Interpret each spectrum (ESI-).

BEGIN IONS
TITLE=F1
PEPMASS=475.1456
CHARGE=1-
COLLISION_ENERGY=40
169.0498 100 C8H9O4-
125.0234 92 C6H5O3-
57.0334 74 C3H5O-
154.0264 59 C7H6O4-•
153.0182 54 C7H5O4-
168.0058 49 C7H4O5-•
331.1052 49
139.0026 41
167.0339 40 C8H7O4-
272.0930 37
END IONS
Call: Composition C20H27O13-; not identified further. Estimated probability 1.00. Retention time: 5.2 min.

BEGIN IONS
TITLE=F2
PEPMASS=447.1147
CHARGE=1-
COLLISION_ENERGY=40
447.1137 100 precursor
197.0450 43 C9H9O5-
249.0615 29
121.0284 27 C7H5O2-
153.0549 23 C8H9O3-
113.0234 17 C5H5O3-
59.0127 12 C2H3O2-
85.0284 11 C4H5O2-
267.0728 11
71.0127 10 C3H3O2-
END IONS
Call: Composition C18H23O13-; not identified further. Estimated probability 1.00. Retention time: 5.2 min.

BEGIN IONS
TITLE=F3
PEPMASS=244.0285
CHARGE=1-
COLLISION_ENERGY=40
244.0287 100 precursor
164.0710 77 C9H10NO2- (loss of SO3)
95.9750 35
147.0443 27 C9H7O2- (loss of H3NO3S)
118.0652 20 C8H8N-
79.9563 12
80.9639 9
72.0080 5 C2H2NO2-
226.0202 4
64.9696 3
END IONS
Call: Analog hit: 3-Phenyllactic acid sulfate | O=C(O)C(Cc1ccccc1)OS(=O)(=O)O | [M-H]- | delta -0.9840 | +HN -O. 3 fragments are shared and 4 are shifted. So [M-H]- of C9H11NO5S. The formula is firmer than the structure. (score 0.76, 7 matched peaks). Retention time: 5.3 min.

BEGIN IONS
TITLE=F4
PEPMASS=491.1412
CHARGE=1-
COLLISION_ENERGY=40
167.0343 100 C8H7O4-
213.8675 47
123.0443 25 C7H7O2-
152.0107 14 C7H4O4-•
491.1467 14
300.9810 11
71.0131 10 C3H3O2-
59.0131 9 C2H3O2-
101.0239 8 C4H5O3-
89.0239 8 C3H5O3-
END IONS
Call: Composition C20H27O14-; not identified further. Estimated probability 1.00. Retention time: 5.0 min.

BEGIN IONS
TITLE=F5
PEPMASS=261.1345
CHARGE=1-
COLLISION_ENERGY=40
261.1340 100 precursor
181.0502 89 C9H9O4- (loss of C3H12O2)
119.0492 40 C8H7O-
163.0394 31 C9H7O3- (loss of C3H14O3)
135.0443 28 C8H7O2-
93.0343 19 C6H5O-
199.0091 17
216.9379 16
59.0131 16 C2H3O2-
72.9922 11 C2HO3-
END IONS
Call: Composition C12H21O6-; not identified further. Estimated probability 0.98. Retention time: 5.1 min.

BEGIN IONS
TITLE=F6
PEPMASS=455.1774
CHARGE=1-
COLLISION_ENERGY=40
455.1766 100 precursor
131.0704 39 C6H11O3-
71.0127 18 C3H3O2-
59.0127 18 C2H3O2-
89.0234 16 C3H5O3-
216.0253 14 C8H8O7-•
101.0233 13 C4H5O3-
113.0234 10 C5H5O3-
221.0697 7
85.0657 7 C5H9O-
END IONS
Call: Composition C18H31O13-; not identified further. Estimated probability 0.98. Retention time: 5.3 min.

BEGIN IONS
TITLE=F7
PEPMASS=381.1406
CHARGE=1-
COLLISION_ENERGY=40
59.0127 100 C2H3O2-
99.0440 70 C5H7O2-
57.0334 68 C3H5O-
101.0233 57 C4H5O3-
146.0812 52
237.0980 47
71.0127 46 C3H3O2-
147.0849 34
125.0232 34 C6H5O3-
96.9589 33
END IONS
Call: Composition C15H25O11-; not identified further. Estimated probability 0.98. Retention time: 5.1 min.

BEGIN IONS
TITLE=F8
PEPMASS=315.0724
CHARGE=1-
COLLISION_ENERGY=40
315.0727 100 precursor
108.0206 57 C6H4O2-•
153.0185 56 C7H5O4-
109.0285 51 C6H5O2-
152.0107 50 C7H4O4-•
300.9887 8
151.0395 6 C8H7O3-
123.0437 3 C7H7O2-
136.0155 3
167.0160 3
END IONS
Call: Putatively gentisic acid 5-O-beta-glucoside (C13H16O9, [M-H]-): O=C(O)c1cc(OC2OC(CO)C(O)C(O)C2O)ccc1O Stereochemistry is not determined. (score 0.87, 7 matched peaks). Retention time: 5.1 min.

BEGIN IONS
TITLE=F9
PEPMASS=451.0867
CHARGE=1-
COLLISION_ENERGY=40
451.0835 100 precursor
161.0238 29 C9H5O3-
214.9803 25 C5H4NaO8-
215.0070 22
135.0440 19 C8H7O2-
249.0645 15
71.0131 15 C3H3O2-
59.0130 11 C2H3O2-
301.0089 10
201.0195 9
END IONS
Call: Likely formula C18H22O12 ([M+Na-2H]-, ion C18H20NaO12-). Another ion of the same compound would help confirm this. Estimated probability 0.91. Retention time: 5.2 min.

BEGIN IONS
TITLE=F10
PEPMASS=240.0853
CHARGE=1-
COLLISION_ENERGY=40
240.0853 100 precursor
138.0163 98 C4H5NNaO3-
182.0792 15 C7H13NNaO3- (loss of C2H2O2)
192.0642 12
183.9128 10
114.0200 9
166.0137 7
210.0770 6
71.0499 6 C4H7O- (*C(C)(C)CO)
208.0614 5
END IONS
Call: C9H17NO5, seen as [M+Na-2H]-; assigned to pantothenic acid, CC(C)(CO)C(O)C(=O)NCCC(=O)O. Another ion of the same compound would help confirm this. Estimated probability 0.90. Retention time: 5.0 min.

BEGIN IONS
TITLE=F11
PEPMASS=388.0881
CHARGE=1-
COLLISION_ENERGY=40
388.0858 100 precursor
138.0188 63 C6H4NO3-
249.0610 51 C10H9N4O4-
301.0008 45
94.0295 43 C5H4NO-
89.0238 24 C3H5O3-
122.0245 23 C6H4NO2-
342.1172 21
113.0242 20 C5H5O3-
59.0129 18 C2H3O2-
END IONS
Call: Composition C14H15N5NaO7-; not identified further. Another ion of the same compound would help confirm this. Estimated probability 0.97. Retention time: 4.9 min.

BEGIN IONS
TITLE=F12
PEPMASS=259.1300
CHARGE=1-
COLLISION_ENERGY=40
128.0344 100 C5H6NO3-
130.0864 73 C6H12NO2-
96.9590 61
259.1294 30 precursor
241.1198 20
175.0004 12
214.7577 12
154.9924 9
195.0062 8
238.9975 8
END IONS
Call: Composition C11H19N2O5-; not identified further. Likely class: Carboxylic acids and derivatives. Estimated probability 1.00. Retention time: 5.3 min.

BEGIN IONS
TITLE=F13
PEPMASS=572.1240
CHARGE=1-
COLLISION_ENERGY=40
134.0239 100 C7H4NO2-
526.1196 64
301.0048 23 C10H7NO10-•
243.0518 16 C13H9NO4-•
162.0202 14
108.0451 11 C6H6NO-
59.0130 11 C2H3O2-
180.0680 8
202.0138 7
118.0300 7 C7H4NO-
END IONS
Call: Composition C21H27NNaO16-; not identified further. Likely class: Benzoxazines. Another ion of the same compound would help confirm this. Estimated probability 0.98. Retention time: 5.2 min.

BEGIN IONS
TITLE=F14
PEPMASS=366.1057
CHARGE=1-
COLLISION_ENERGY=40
134.0462 100 C5H4N5-
366.1051 99 precursor
250.0947 35 C12H14N2O4-•
214.0125 21
115.0025 20 C4H3O4-
322.1154 14
71.0127 12 C3H3O2-
160.0620 11 C7H6N5-
206.0676 9 C8H8N5O2-
160.0399 8 C9H6NO2-
END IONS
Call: Likely formula C14H17N5O7 ([M-H]-, ion C14H16N5O7-). Likely class: Purine nucleosides. Estimated probability 0.97. Retention time: 5.1 min.
Chance of each structure for C14H17N5O7 [M-H]-: O=C(O)CC(Nc1ncnc2c1ncn2C1CC(O)C(CO)O1)C(=O)O (in silico): 0.22; none of these: 0.78

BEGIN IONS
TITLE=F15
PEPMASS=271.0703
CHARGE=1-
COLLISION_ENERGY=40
203.0821 100 C11H11N2O2- (loss of CHNaO2)
225.0643 35
116.0495 32 C8H6N-
271.0704 20 precursor
142.0652 9 C10H8N-
159.0920 9 C10H11N2-
74.0236 8 C2H4NO2-
72.0079 6 C2H2NO2-
130.0652 6 C9H8N-
186.0556 1
END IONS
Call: Composition C12H12N2NaO4-; not identified further. Another ion of the same compound would help confirm this. Estimated probability 0.98. Retention time: 5.2 min.

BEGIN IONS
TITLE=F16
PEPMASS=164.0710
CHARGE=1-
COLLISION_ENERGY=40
147.0442 100 C9H7O2- (loss of NH3)
164.0708 77 precursor
72.0079 23 C2H2NO2- (loss of C7H8)
103.0542 4 C8H7- (loss of CH3NO2)
136.9315 2
91.0540 2
147.0655 1
96.9687 1
END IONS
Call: C9H11NO2, seen as [M-H]-; assigned to Phenylalanine, NC(Cc1ccccc1)C(=O)O. Likely class: Carboxylic acids and derivatives. Estimated probability 0.97. Retention time: 4.9 min.
Chance of each structure for C9H11NO2 [M-H]-: Phenylalanine, NC(Cc1ccccc1)C(=O)O: 0.97; none of these: 0.03

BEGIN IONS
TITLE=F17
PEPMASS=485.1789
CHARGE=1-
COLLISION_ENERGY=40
189.0664 100 C10H9N2O2-
59.0126 94 C2H3O2-
161.0712 59 C9H9N2O-
101.0233 46 C4H5O3-
71.0127 43 C3H3O2-
89.0232 35 C3H5O3-
203.0819 24 C11H11N2O2-
113.0232 24 C5H5O3-
175.0869 22 C10H11N2O-
73.0282 22 C3H5O2-
END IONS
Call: Likely formula C21H30N2O11 ([M-H]-, ion C21H29N2O11-). Estimated probability 0.93. Retention time: 5.4 min.

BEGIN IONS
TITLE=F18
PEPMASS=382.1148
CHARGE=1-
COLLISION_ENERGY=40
382.1139 100 precursor
158.0603 99 C10H8NO-
202.0504 41 C11H8NO3-
132.0445 23 C8H6NO-
75.0076 13 C2H3O3-
213.9156 12
87.0076 11 C3H3O3-
249.0616 11 C12H11NO5-•
59.0126 9 C2H3O2-
220.0617 8
END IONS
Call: Likely formula C17H21NO9 ([M-H]-, ion C17H20NO9-). Estimated probability 1.00. Retention time: 5.4 min.
Chance of each structure for C17H21NO9 [M-H]-: O=C(O)C(Cc1c[nH]c2ccc(O)cc12)OC1OC(CO)C(O)C(O)C1O (in silico): 0.09; O=C(O)C(CC1C(=O)Nc2ccccc21)OC1OC(CO)C(O)C(O)C1O (in silico): 0.03; none of these: 0.88

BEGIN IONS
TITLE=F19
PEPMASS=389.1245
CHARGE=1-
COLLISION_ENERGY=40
59.0127 100 C2H3O2-
193.0502 72 C10H9O4-
165.0551 59 C9H9O3-
327.1247 56
209.1171 49 C12H17O3-
150.0312 49 C8H6O3-•
71.0127 38 C3H3O2-
175.0399 37 C10H7O3-
89.0234 36 C3H5O3-
190.0629 35 C11H10O3-•
END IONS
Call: Composition C20H21O8-; not identified further. Estimated probability 0.97. Retention time: 5.4 min.

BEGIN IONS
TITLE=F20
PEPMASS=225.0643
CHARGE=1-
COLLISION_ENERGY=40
225.0642 100 precursor
130.0652 40 C9H8N- (loss of C2H2NNaO2)
157.0764 6 C10H9N2- (loss of CHNaO2)
161.0473 4 C9H7NO2-•
129.0575 4 C9H7N-•
166.0265 2 C9H5NNaO- (loss of C2H5NO)
111.0052 1
96.9590 1
142.9918 1
204.9913 1
END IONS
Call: Composition C11H10N2NaO2-; not identified further. Another ion of the same compound would help confirm this. Estimated probability 0.98. Retention time: 5.2 min.

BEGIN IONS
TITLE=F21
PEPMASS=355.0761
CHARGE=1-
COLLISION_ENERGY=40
112.9844 100 C2F3O2-
68.9945 58 CF3-
193.0503 38
295.1084 17
59.0132 15 C2H3O2-
71.0131 10 C3H3O2-
89.0240 9 C3H5O3-
119.0353 5
149.0619 5 C6H10FO3-
113.0241 5
END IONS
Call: Composition C12H14F3N2O7-; not identified further. Another ion of the same compound would help confirm this. Estimated probability 0.97. Retention time: 4.9 min.

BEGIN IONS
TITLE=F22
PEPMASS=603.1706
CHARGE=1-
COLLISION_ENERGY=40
395.1115 100 C22H19O7-
585.1684 21
329.1444 20 C12H25O10-
380.0899 14
265.0744 13
557.1660 12
413.1260 10
300.9787 10 C8H6NaO11-
347.0775 10
298.1237 8
END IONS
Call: Composition C27H32NaO14-; not identified further. Another ion of the same compound would help confirm this. Estimated probability 0.97. Retention time: 5.4 min.

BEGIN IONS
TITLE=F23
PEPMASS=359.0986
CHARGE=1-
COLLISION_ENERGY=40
197.0450 100 C9H9O5-
138.0313 40 C7H6O3-•
182.0215 32 C8H6O5-•
96.9590 32
123.0077 24
153.0549 17 C8H9O3-
259.0133 13
241.0024 10
214.2697 10
166.9976 9
END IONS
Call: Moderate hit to Glucosyringic acid, C(O)C1OC(Oc2c(OC)cc(C(=O)O)cc2OC)C(O)C(O)C1O; C15H20O10 as [M-H]-. The formula is firmer than the structure. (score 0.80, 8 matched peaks). Retention time: 5.1 min.

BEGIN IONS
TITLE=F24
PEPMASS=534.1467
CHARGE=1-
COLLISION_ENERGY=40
149.0110 100
164.0345 60 C8H6NO3-
192.0298 21 C9H6NO4-
59.0128 7 C2H3O2-
534.1440 7 precursor
89.0232 5 C3H5O3-
179.0558 5 C6H11O6-
71.0126 5 C3H3O2-
300.9894 5
101.0233 4 C4H5O3-
END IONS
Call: Composition C21H28NO15-; not identified further. Estimated probability 1.00. Retention time: 5.2 min.

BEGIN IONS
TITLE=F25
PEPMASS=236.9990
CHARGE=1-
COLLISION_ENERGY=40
152.9961 100
132.9896 60 C5F3O-
236.9986 47 precursor
173.0026 46 C5H2F5O- (loss of CHFO2)
104.9947 25 C4F3-
216.9906 23 C6H2F5O3- (loss of HF)
188.9996 13
165.0571 12
128.9967 12
170.9892 10
END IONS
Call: Composition C6H3F6O3-; not identified further. Estimated probability 0.98. Retention time: 5.3 min.

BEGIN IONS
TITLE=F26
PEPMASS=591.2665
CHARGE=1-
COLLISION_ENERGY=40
59.0127 100 C2H3O2-
531.2451 77
71.0127 48 C3H3O2-
89.0232 42 C3H5O3-
300.9844 42
113.0235 41 C5H5O3-
101.0233 35 C4H5O3-
549.2574 33
85.0291 23 C4H5O2-
73.0288 22 C3H5O2-
END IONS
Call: Composition C27H43O14-; not identified further. Estimated probability 1.00. Retention time: 5.3 min.

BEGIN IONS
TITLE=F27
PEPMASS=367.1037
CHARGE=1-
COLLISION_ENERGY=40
193.0501 100 C10H9O4- (*OC(=O)C=Cc1ccc(O)c(OC)c1)
134.0364 76 C8H6O2-•
367.1040 22 precursor
149.0601 8 C9H9O2- (*C=Cc1ccc(O)c(OC)c1)
117.0337 8 C8H5O-
173.0449 6 C7H9O5- (*C1CC(O)(C(=O)O)CC(O)C1O)
191.0558 5 C7H11O6- quinate
216.0358 5
155.0359 3
249.0653 3
END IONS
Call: Putatively 3-O-Feruloylquinic acid (C17H20O9, [M-H]-): COc1cc(C=CC(=O)OC2CC(O)(C(=O)O)CC(O)C2O)ccc1O. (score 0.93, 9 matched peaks). Retention time: 5.2 min.

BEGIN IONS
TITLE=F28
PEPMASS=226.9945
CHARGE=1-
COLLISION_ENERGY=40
142.9917 100 C4F5- (loss of CH2F2O2)
162.9981 93 C4HF6- (loss of CHFO2)
114.0550 71
183.1138 50
226.9965 48
92.9946 37 C3F3-
214.2238 27
82.0650 17
82.0285 13
208.9762 12
END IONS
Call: Composition C5H2F7O2-; not identified further. Estimated probability 0.97. Retention time: 5.2 min.

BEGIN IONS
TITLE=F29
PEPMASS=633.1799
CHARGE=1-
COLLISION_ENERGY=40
165.0551 100 C9H9O3-
150.0314 69 C8H6O3-•
615.1660 52 C28H32NaO14- (loss of H2O)
265.0759 41
301.0072 38
205.0525 35
190.0294 34
347.0805 28
300.9666 21 C6H5O14-
221.0835 21
END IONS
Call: Likely formula C28H36O15 ([M+Na-2H]-, ion C28H34NaO15-). Another ion of the same compound would help confirm this. Estimated probability 0.92. Retention time: 5.4 min.

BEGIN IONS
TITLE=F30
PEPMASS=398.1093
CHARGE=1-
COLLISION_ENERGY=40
398.1082 100 precursor
87.0076 29 C3H3O3-
174.0555 26 C10H8NO2-
249.0635 22 C12H11NO5-•
148.0413 20
88.0398 13 C3H6NO2-
71.0130 11 C3H3O2-
130.0665 10
59.0131 10 C2H3O2-
89.0240 10 C3H5O3-
END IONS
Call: Composition C17H20NO10-; not identified further. Estimated probability 0.97. Retention time: 5.1 min.

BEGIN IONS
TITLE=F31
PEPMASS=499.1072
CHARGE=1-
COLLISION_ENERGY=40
168.0422 100
96.9590 86
127.0004 78 C3H2F3O2-
251.0541 75 C12H11O6-
153.0189 73
183.0659 69
213.8512 46
175.0399 42
79.9563 34
134.0380 27
END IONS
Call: Composition C19H22F3O12-; not identified further. Another ion of the same compound would help confirm this. Estimated probability 0.98. Retention time: 5.4 min.

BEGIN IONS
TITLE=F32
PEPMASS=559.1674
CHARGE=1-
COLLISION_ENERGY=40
175.0395 100 C10H7O3-
160.0159 67
559.1660 34 precursor
193.0499 15 C10H9O4-
132.0207 13
499.1464 12
517.1564 11
134.0363 10 C8H6O2-•
287.0364 8
59.0131 5 C2H3O2-
END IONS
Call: Composition C24H31O15-; not identified further. Estimated probability 1.00. Retention time: 5.2 min.

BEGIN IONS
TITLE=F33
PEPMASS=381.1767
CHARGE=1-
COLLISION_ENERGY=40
59.0127 100 C2H3O2-
146.0814 83
99.0441 68 C5H7O2-
71.0127 68 C3H3O2-
57.0334 66 C3H5O-
147.0851 56
101.0233 55 C4H5O3-
237.0982 47
96.9590 32
125.0234 30 C6H5O3-
END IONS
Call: Composition C16H29O10-; not identified further. Estimated probability 0.91. Retention time: 5.1 min.

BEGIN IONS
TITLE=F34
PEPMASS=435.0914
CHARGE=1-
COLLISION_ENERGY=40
435.0906 100 precursor
145.0285 55 C9H5O2-
249.0623 24
119.0490 22 C8H7O-
154.9951 16 C4H4NaO5-
289.0544 13 C11H13O9-
113.0237 11 C5H5O3-
59.0127 10 C2H3O2-
72.9918 10 C2HO3-
71.0128 10 C3H3O2-
END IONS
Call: Composition C18H20NaO11-; not identified further. Another ion of the same compound would help confirm this. Estimated probability 0.95. Retention time: 5.3 min.

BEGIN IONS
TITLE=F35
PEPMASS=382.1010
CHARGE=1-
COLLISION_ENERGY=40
134.0462 100 C5H4N5- deprotonated adenine
382.1057 53
206.0677 31 C8H8N5O2-
115.0025 16 C4H3O4- (*C(CC(=O)O)C(=O)O)
71.0126 11 C3H3O2-
300.9964 11
162.0782 9 C7H8N5-
59.0130 7
146.0825 6
266.0921 5
END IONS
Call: C14H17N5O8, seen as [M-H]-. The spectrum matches S-N6-succinyladenosine, O1C(CO)C(O)C(O)C1n1cnc2c(NC(CC(=O)O)C(=O)O)ncnc21 (MSI level 2). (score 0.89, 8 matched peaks). Retention time: 5.0 min.

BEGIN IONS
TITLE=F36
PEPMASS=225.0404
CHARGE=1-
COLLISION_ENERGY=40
153.0549 100 C8H9O3- (loss of C2O3)
121.0285 41 C7H5O2-
138.0312 34 C7H6O3-•
214.1109 32
181.0975 20
123.0076 18
89.0233 13 C3H5O3-
92.9947 12
225.0431 11
151.0029 10
END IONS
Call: Composition C10H9O6-; not identified further. Estimated probability 0.99. Retention time: 4.9 min.

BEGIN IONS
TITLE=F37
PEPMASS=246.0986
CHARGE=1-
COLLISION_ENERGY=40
246.0980 100 precursor
146.0810 55 C6H12NO3-
98.0246 26 C4H4NO2-
102.0554 18 C4H8NO2-
116.0719 14 C5H10NO2-
128.0350 13 C5H6NO3-
228.0892 13
100.0761 10 C5H10NO-
129.0393 10
END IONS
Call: Composition C10H16NO6-; not identified further. Estimated probability 1.00. Retention time: 4.9 min.

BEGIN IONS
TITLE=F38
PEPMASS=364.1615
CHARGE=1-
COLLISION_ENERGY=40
184.0973 100 C9H14NO3-
364.1612 47 precursor
116.0705 21 C5H10NO2-
59.0132 17 C2H3O2-
140.1072 14 C8H14NO-
89.0232 9 C3H5O3-
71.0127 7 C3H3O2-
300.9857 6
101.0231 5 C4H5O3-
119.0339 4 C4H7O4-
END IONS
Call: Likely formula C15H27NO9 ([M-H]-, ion C15H26NO9-). Estimated probability 0.99. Retention time: 5.3 min.

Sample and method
Species: Triticum aestivum
Instrument: Thermo Q Exactive HF-X Orbitrap
Material: grain
Method: negative polarity, C18
Strain: Zhoumai 22
Extract: 80% methanol
This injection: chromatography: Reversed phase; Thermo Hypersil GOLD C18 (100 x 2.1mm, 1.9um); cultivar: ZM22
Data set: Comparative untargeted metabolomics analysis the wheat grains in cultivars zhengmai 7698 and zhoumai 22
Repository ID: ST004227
